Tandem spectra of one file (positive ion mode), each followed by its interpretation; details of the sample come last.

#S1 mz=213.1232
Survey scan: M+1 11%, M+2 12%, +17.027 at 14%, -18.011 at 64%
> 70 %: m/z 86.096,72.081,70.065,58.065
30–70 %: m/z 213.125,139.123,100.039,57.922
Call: No confident match or formula. Eluted at 980 s. CE 50.

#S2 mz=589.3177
> 70 %: m/z 280.162
30–70 %: m/z 262.150,152.067 [C3H10N3O4+],70.065 [C4H8N+]
10–30 %: m/z 243.107 [C8H12N8Na+],194.155 [C12H20NO+],141.098,92.983 [CHO5+]
Call: C24H42N10NaO6+; most likely C12H21N5O3 as [2M+Na]+. No structure assigned. Likely class: Carboxylic acids and derivatives. This ion alone may not settle the call. Eluted at 1024 s. CE 50.

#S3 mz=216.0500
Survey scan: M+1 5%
> 70 %: m/z 100.039 [C4H6NO2+ (loss of C4H4O4)],70.065 [C4H8N+ (loss of C4H2O6)]
30–70 %: m/z 112.039 [C5H6NO2+ (loss of C3H4O4)],71.068
10–30 %: m/z 199.109,170.045 [C7H8NO4+ (loss of CH2O2)],142.050 [C6H8NO3+ (loss of C2H2O3)],124.039 [C6H6NO2+ (loss of C2H4O4)],96.044 [C5H6NO+ (loss of C3H4O5)],72.081
≤ 10 %: m/z 152.034 [C7H6NO3+ (loss of CH2O2 + H2O)],146.045 [C5H8NO4+ (loss of C3H2O2)],115.050,84.081 [C5H10N+ (loss of C3O6)],66.976,54.034 [C3H4N+ (loss of C5H6O6)]
Call: The ion is C8H10NO6+. Likely class: Carboxylic acids and derivatives. Eluted at 970 s. CE 50.
Chance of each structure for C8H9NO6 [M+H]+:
2-(2,5-dihydroxypyrrol-1-yl)butanedioic acid, O=C(O)CC(C(=O)O)n1c(O)ccc1O (45%)
none of these (55%)

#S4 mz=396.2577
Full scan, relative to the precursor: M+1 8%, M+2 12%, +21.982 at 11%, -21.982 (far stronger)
> 70 %: m/z 396.260 [C17H35N5NaO4+ precursor],268.163 [C11H23N3NaO3+ (loss of C6H12N2O)]
30–70 %: m/z 169.094 [C6H14N2NaO2+],151.084 [C6H12N2NaO+],84.081 [C5H10N+]
10–30 %: m/z 350.658,291.941,191.057,123.089 [C5H12N2Na+],110.071 [C5H8N3+],71.969
Call: C17H35N5NaO4+; most likely C17H35N5O4 as [M+Na]+. No structure assigned. Eluted at 956 s. CE 50.
Chance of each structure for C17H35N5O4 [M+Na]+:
lysylvalyllysine, CC(C)C(NC(=O)C(N)CCCCN)C(=O)NC(CCCCN)C(=O)O (25%)
none of these (75%)

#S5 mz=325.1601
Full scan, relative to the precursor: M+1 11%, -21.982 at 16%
> 70 %: m/z 128.070 [C6H10NO2+ (loss of C6H15NO6)],82.065 [C5H8N+]
30–70 %: m/z 163.108 [C6H15N2O3+ (loss of C6H10O5)]
10–30 %: m/z 146.081 [C6H12NO3+ (loss of C6H13NO5)],145.097 [C6H13N2O2+ (loss of C6H12O6)],100.076 [C5H10NO+],84.081 [C5H10N+],74.024 [C2H4NO2+],56.050 [C3H6N+],55.054 [C4H7+]
≤ 10 %: m/z 83.078,74.959
Call: C12H25N2O8+; most likely C12H24N2O8 as [M+H]+. No structure assigned. Eluted at 909 s. CE 50.
Chance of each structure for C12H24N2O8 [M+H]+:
5-(beta-galactosyloxy)-lysine, NCC(CCC(N)C(=O)O)OC1OC(CO)C(O)C(O)C1O (45%)
none of these (55%)

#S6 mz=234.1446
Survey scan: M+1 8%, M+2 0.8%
> 70 %: m/z 84.081 [C5H10N+ (loss of C4H10N2O4)]
≤ 10 %: m/z 234.145 [C9H20N3O4+ precursor],217.118,147.113,130.086,129.102 [C6H13N2O+ (loss of C3H7NO3)],101.107,85.065,67.054,60.044,56.049
Call: C9H20N3O4+; most likely C9H19N3O4 as [M+H]+. No structure assigned. Likely class: Carboxylic acids and derivatives. Eluted at 926 s. CE 50.
Chance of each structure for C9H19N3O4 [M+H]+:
Seryl-lysine, NCCCCC(NC(=O)C(N)CO)C(=O)O (33%)
Lysyl-serine, NCCCCC(N)C(=O)NC(CO)C(=O)O (5%)
none of these (62%)

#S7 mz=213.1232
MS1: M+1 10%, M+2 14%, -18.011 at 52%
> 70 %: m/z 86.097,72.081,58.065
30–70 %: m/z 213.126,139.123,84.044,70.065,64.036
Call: No annotation. Eluted at 949 s. CE 50.

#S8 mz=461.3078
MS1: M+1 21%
> 70 %: m/z 129.102 [C6H13N2O+],84.081 [C5H10N+]
10–30 %: m/z 147.113 [C6H15N2O2+],130.086 [C6H12NO2+],72.081 [C4H10N+]
≤ 10 %: m/z 315.205,256.165 [C12H22N3O3+],246.179,216.134 [C9H18N3O3+],102.139,65.057,60.045 [C2H6NO+]
Call: C20H41N6O6+; most likely C20H40N6O6 as [M+H]+. No structure assigned. Likely class: Polypeptides. Eluted at 976 s. CE 50.
Chance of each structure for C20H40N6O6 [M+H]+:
CC(C)C(NC(=O)C(CCCCN)NC(=O)C(N)CO)C(=O)NC(CCCCN)C(=O)O (in silico) (19%)
none of these (81%)

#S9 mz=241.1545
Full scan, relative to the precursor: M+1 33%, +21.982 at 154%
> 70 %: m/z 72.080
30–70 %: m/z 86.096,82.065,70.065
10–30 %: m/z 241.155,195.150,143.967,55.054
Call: Not annotated. Eluted at 936 s. CE 50.

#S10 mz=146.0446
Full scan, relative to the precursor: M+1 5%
> 70 %: m/z 42.034 [C2H4N+ (loss of C3H4O4)]
30–70 %: m/z 100.039 [C4H6NO2+ (loss of CH2O2)],72.044 [C3H6NO+ (loss of C2H2O3)]
10–30 %: m/z 84.081,57.034 [C3H5O+ (loss of C2H3NO3)],54.034 [C3H4N+ (loss of C2H4O4)]
≤ 10 %: m/z 146.045 [C5H8NO4+ precursor],100.075,59.894,56.049 [C3H6N+ (loss of C2H2O4)],55.054 [C4H7+ (loss of CHNO4)]
Call: The ion is C5H8NO4+. Likely class: Carboxylic acids and derivatives. Eluted at 970 s. CE 50.

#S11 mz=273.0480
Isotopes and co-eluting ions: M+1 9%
> 70 %: m/z 60.044 [C2H6NO+]
30–70 %: m/z 116.034 [C4H6NO3+ (loss of C2H8NO5P)]
10–30 %: m/z 175.071 [C6H11N2O4+ (loss of H3PO4)],88.039 [C3H6NO2+ (loss of C3H8NO6P)],70.029 [C3H4NO+]
≤ 10 %: m/z 178.780,114.128,84.081 [C5H10N+ (loss of CH4NO8P)],70.065 [C4H8N+],65.025
Call: C6H14N2O8P+; most likely C6H13N2O8P as [M+H]+. No structure assigned. Likely class: Carboxylic acids and derivatives. Eluted at 936 s. CE 50.
Chance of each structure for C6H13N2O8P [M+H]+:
NC(CO)C(=O)NC(COP(=O)(O)O)C(=O)O (in silico) (13%)
NC(COP(=O)(O)O)C(=O)NC(CO)C(=O)O (in silico) (7%)
none of these (80%)

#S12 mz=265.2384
> 70 %: m/z 120.081 [C8H10N+ (loss of C7H19N3)],84.081 [C5H10N+ (loss of C10H19N3)]
30–70 %: m/z 112.112 [C7H14N+ (loss of C8H15N3)],72.081 [C4H10N+ (loss of C11H19N3)]
10–30 %: m/z 205.909,191.154 [C12H19N2+ (loss of C3H10N2)],161.890,133.096,129.139 [C7H17N2+ (loss of C8H12N2)],110.071 [C5H8N3+ (loss of C10H21N)],71.096,70.065 [C4H8N+ (loss of C11H21N3)]
Call: C15H29N4+; most likely C15H28N4 as [M+H]+. No structure assigned. Likely class: Pyridines and derivatives. Eluted at 996 s. CE 50.
Chance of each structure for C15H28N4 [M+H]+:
NCCCNCCCCNCCCc1cccnc1 (in silico) (19%)
NCCCNCCCCNCc1ccc(CN)cc1 (3%)
none of these (78%)

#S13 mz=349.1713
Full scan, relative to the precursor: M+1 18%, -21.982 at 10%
> 70 %: m/z 128.071 [C6H10NO2+],84.044 [C4H6NO+]
30–70 %: m/z 163.107 [C6H15N2O3+ (loss of C7H10N2O4)],159.077 [C6H11N2O3+ (loss of C7H14N2O4)],145.097 [C6H13N2O2+],141.066 [C6H9N2O2+],102.055 [C4H8NO2+],100.076 [C5H10NO+],82.065 [C5H8N+]
10–30 %: m/z 225.013,161.198,130.071,96.044 [C5H6NO+],95.945,84.081 [C5H10N+],55.054 [C4H7+]
Call: C13H25N4O7+; most likely C13H24N4O7 as [M+H]+. No structure assigned. Eluted at 911 s. CE 50.

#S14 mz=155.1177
> 70 %: m/z 86.096 [C5H12N+ (loss of C3H3NO)]
30–70 %: m/z 155.118 [C8H15N2O+ precursor],110.071,84.081 [C5H10N+ (loss of C3H5NO)]
10–30 %: m/z 44.049 [C2H6N+ (loss of C6H9NO)],42.034 [C2H4N+ (loss of C6H11NO)]
Call: The ion is C8H15N2O+. Eluted at 1029 s. CE 50.

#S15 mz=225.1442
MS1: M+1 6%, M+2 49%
> 70 %: m/z 122.081 [C4H12NO3+ (loss of C4H9NO2)],104.070 [C4H10NO2+ (loss of C4H11NO3)],84.044 [C4H6NO+ (loss of C4H15NO4)],58.065 [C3H8N+ (loss of C5H13NO5)],56.049 [C3H6N+ (loss of C5H15NO5)]
30–70 %: m/z 168.069,111.055 [C5H7N2O+ (loss of C3H14O4)],86.097 [C5H12N+ (loss of C3H9NO5)]
10–30 %: m/z 225.148,197.128,190.107 [C8H16NO4+ (loss of H2O + NH3)],128.982,98.060 [C5H8NO+ (loss of C3H13NO4)],86.060 [C4H8NO+ (loss of C4H13NO4)]
Call: Precursor ion composition C8H21N2O5+; no structure assigned. Eluted at 960 s. CE 50.

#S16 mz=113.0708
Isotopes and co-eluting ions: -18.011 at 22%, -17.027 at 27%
> 70 %: m/z 44.049 [C2H6N+ (loss of C3H3NO)]
30–70 %: m/z 113.071 [C5H9N2O+ precursor]
10–30 %: m/z 75.977,53.077
Call: The ion is C5H9N2O+. Eluted at 1010 s. CE 50.

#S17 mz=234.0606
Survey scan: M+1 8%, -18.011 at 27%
> 70 %: m/z 100.039 [C4H6NO2+ (loss of C4H6O5)]
30–70 %: m/z 146.045 [C5H8NO4+ (loss of C3H4O3)],142.049 [C6H8NO3+ (loss of C2H4O4)],72.044 [C3H6NO+ (loss of C5H6O6)]
10–30 %: m/z 130.087,96.045 [C5H6NO+ (loss of C3H6O6)],84.081 [C5H10N+ (loss of C3H2O7)]
≤ 10 %: m/z 126.949,126.157,54.034 [C3H4N+ (loss of C5H8O7)]
Call: C8H12NO7+; most likely C8H11NO7 as [M+H]+. No structure assigned. Likely class: Carboxylic acids and derivatives. Eluted at 968 s. CE 50.

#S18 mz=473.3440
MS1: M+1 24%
> 70 %: m/z 84.081 [C5H10N+]
30–70 %: m/z 129.102 [C6H13N2O+]
10–30 %: m/z 246.181 [C11H24N3O3+],183.149 [C10H19N2O+],147.113 [C6H15N2O2+],130.086 [C6H12NO2+],72.081 [C4H10N+]
≤ 10 %: m/z 473.345 [C22H45N6O5+ precursor],408.352,345.253,327.237,309.229,299.246,228.170,200.176,169.840,138.127,101.107 [C5H13N2+],82.064,81.980
Call: C22H45N6O5+; most likely C22H44N6O5 as [M+H]+. No structure assigned. Likely class: Polypeptides. Eluted at 918 s. CE 50.
Chance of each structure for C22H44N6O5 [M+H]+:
CC(C)C(NC(=O)C(N)CCCCN)C(=O)NC(C(=O)NC(CCCCN)C(=O)O)C(C)C (in silico) (21%)
none of these (79%)

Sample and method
Sample origin: Escherichia coli
Instrument: Thermo Orbitrap Exploris 240
Run details: dose: 4x MIC; material: culture supernatant; time: 2 h; strain: clinical isolate
Data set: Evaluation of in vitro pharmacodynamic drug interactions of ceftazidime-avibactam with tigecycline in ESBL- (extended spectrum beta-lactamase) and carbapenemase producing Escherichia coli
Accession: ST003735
